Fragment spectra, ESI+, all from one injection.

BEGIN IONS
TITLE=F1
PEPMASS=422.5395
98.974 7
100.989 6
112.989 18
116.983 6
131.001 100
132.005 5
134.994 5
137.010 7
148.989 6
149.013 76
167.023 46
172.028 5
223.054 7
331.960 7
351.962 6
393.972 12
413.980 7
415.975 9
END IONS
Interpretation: No confident match or formula. It comes off at 287 s.

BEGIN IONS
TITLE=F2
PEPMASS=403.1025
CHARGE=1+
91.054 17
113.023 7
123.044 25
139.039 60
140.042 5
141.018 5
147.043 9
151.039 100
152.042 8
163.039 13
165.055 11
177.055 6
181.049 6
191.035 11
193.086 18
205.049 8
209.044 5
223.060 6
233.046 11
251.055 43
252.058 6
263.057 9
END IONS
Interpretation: Ion C20H19O9+, likely [M+H]+ of C20H18O9; structure open. It comes off at 175 s.
Chance of each structure for C20H18O9 [M+H]+: O=C1COC(Cc2c(O)cc(O)c3c2OC(c2ccc(O)c(O)c2)C(O)C3)=C1O, p=15% | O=C1COC(Cc2c(O)cc3c(c2O)CC(O)C(c2ccc(O)c(O)c2)O3)=C1O, p=10% | other, p=75%
Peak formulas, by exact mass: m/z 251.055 C12H11O6+ | m/z 223.060 C11H11O5+ | m/z 209.044 C10H9O5+ | m/z 205.049 C11H9O4+ | m/z 193.086 C11H13O3+ | m/z 191.035 C10H7O4+ | m/z 181.049 C9H9O4+ | m/z 177.055 C10H9O3+ | m/z 165.055 C9H9O3+ | m/z 163.039 C9H7O3+ | m/z 151.039 C8H7O3+ | m/z 141.018 C6H5O4+ | m/z 139.039 C7H7O3+ | m/z 123.044 C7H7O2+ | m/z 113.023 C5H5O3+ | m/z 91.054 C7H7+

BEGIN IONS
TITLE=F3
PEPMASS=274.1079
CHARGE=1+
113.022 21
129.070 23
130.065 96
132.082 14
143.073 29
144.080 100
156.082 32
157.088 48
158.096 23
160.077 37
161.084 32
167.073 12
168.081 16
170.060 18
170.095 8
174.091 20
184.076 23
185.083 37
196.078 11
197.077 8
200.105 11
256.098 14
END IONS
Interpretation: Ion C15H16NO4+, likely [M+H]+ of C15H15NO4; structure open. Likely class: Indoles and derivatives. It comes off at 205 s.
Peak formulas, by exact mass: m/z 185.083 C12H11NO+• | m/z 184.076 C12H10NO+ (loss of C3H6O3) | m/z 174.091 C11H12NO+ | m/z 170.060 C11H8NO+ | m/z 168.081 C12H10N+ | m/z 167.073 C12H9N+• | m/z 161.084 C10H11NO+• | m/z 158.096 C11H12N+ | m/z 157.088 C11H11N+• | m/z 144.080 C10H10N+ | m/z 143.073 C10H9N+• | m/z 130.065 C9H8N+ | m/z 129.070 C10H9+

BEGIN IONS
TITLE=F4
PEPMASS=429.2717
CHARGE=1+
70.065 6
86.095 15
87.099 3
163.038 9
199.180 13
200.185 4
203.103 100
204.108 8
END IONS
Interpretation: Ion C20H37N4O6+, likely [M+H]+ of C20H36N4O6; structure open. It comes off at 134 s.
Peak formulas, by exact mass: m/z 203.103 C8H15N2O4+ | m/z 199.180 C11H23N2O+ | m/z 163.038 C9H7O3+ | m/z 70.065 C4H8N+

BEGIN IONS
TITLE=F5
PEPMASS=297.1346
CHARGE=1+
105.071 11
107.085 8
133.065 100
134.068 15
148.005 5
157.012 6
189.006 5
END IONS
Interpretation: Ion C15H21O6+, likely [M+H]+ of C15H20O6; structure open. It comes off at 331 s.
Peak formulas, by exact mass: m/z 133.065 C9H9O+ | m/z 107.085 C8H11+

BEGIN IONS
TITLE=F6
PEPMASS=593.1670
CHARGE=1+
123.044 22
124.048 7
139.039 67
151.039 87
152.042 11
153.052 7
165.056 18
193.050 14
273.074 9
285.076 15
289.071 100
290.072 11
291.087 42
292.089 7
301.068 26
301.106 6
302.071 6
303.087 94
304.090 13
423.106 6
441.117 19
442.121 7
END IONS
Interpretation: Ion C31H29O12+, likely [M+H]+ of C31H28O12; structure open. Likely class: Flavonoids. It comes off at 227 s.
Chance of each structure for C31H28O12 [M+H]+: 8,8'-Methylenebiscatechin, Oc1ccc(C2Oc3c(Cc4c(O)cc(O)c5c4OC(c4ccc(O)c(O)c4)C(O)C5)c(O)cc(O)c3CC2O)cc1O, p=10% | Oc1ccc(C2Oc3cc(O)c(Cc4c(O)cc(O)c5c4OC(c4ccc(O)c(O)c4)C(O)C5)c(O)c3CC2O)cc1O, p=9% | Oc1ccc(C2Oc3cc(O)c(Cc4c(O)cc5c(c4O)CC(O)C(c4ccc(O)c(O)c4)O5)c(O)c3CC2O)cc1O, p=8% | other, p=73%
Peak formulas, by exact mass: m/z 441.117 C23H21O9+ | m/z 423.106 C23H19O8+ | m/z 303.087 C16H15O6+ | m/z 301.106 C17H17O5+ | m/z 291.087 C15H15O6+ | m/z 289.071 C15H13O6+ | m/z 285.076 C16H13O5+ | m/z 193.050 C10H9O4+ | m/z 151.039 C8H7O3+ | m/z 139.039 C7H7O3+ | m/z 123.044 C7H7O2+

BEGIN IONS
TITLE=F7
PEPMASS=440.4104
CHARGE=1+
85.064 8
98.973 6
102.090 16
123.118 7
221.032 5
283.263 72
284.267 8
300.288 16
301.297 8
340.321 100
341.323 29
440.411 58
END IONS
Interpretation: Ion C27H54NO3+, likely [M+H]+ of C27H53NO3; structure open. It comes off at 435 s.
Chance of each structure for C27H53NO3 [M+H]+: CCCCCCCCCCCCCCCC(=O)OCCN1C(C)(C)CC(O)CC1(C)C (in silico), p=20% | other, p=80%
Peak formulas, by exact mass: m/z 440.411 precursor | m/z 340.321 C21H42NO2+ | m/z 300.288 C18H38NO2+ | m/z 283.263 C18H35O2+ | m/z 85.064 C5H9O+

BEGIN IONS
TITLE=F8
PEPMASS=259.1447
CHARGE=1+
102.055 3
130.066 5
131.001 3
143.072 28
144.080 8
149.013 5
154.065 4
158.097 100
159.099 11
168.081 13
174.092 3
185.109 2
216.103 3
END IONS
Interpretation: Ion C15H19N2O2+, likely [M+H]+ of C15H18N2O2; structure open. It comes off at 212 s.
Chance of each structure for C15H18N2O2 [M+H]+: CCOC(=O)C1Cc2c([nH]c3ccccc23)C(C)N1, p=41% | CCOC(=O)C1NCc2[nH]c3ccccc3c2C1C, p=10% | CCOC(=O)C1Cc2c[nH]c3cccc(c23)C(C)N1 (in silico), p=3% | other, p=46%
Peak formulas, by exact mass: m/z 168.081 C12H10N+ (loss of C3H9NO2) | m/z 158.097 C11H12N+ | m/z 143.072 C10H9N+• | m/z 130.066 C9H8N+

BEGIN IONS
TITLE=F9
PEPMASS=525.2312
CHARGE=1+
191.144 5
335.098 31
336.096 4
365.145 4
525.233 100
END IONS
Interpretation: Ion C24H38NaO11+, likely [M+Na]+ of C24H38O11; structure open. This ion alone may not settle the call. It comes off at 198 s.
Peak formulas, by exact mass: m/z 525.233 precursor | m/z 365.145 C15H25O10+ | m/z 335.098 C13H19O10+

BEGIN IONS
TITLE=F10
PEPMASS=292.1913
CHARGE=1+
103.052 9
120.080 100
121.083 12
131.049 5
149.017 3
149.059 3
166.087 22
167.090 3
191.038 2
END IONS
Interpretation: Putatively Phe-C8:0 (C17H25NO3, [M+H]+): CCCCCCCC(=O)NC(Cc1ccccc1)C(=O)O. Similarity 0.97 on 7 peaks. It comes off at 338 s.
Peak formulas, by exact mass: m/z 149.059 C9H9O2+ from *C(Cc1ccccc1)C(=O)O | m/z 131.049 C9H7O+ | m/z 120.080 C8H10N+ phenylalanine immonium

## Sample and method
Source given for the study: food metagenome
MS platform: maXis
Method: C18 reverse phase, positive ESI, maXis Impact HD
Extract: methanol
Strain: apple variety Newtown Pippen
Material: particulate matter from fermenting juice
Latitude and longitude as deposited: 33.03 N, 116.58 W
Time: day 21 of fermentation
Title: GFOP - Food - Plate1-26;28
Tags: Food, Global FoodOmics, GFOP, Beverage
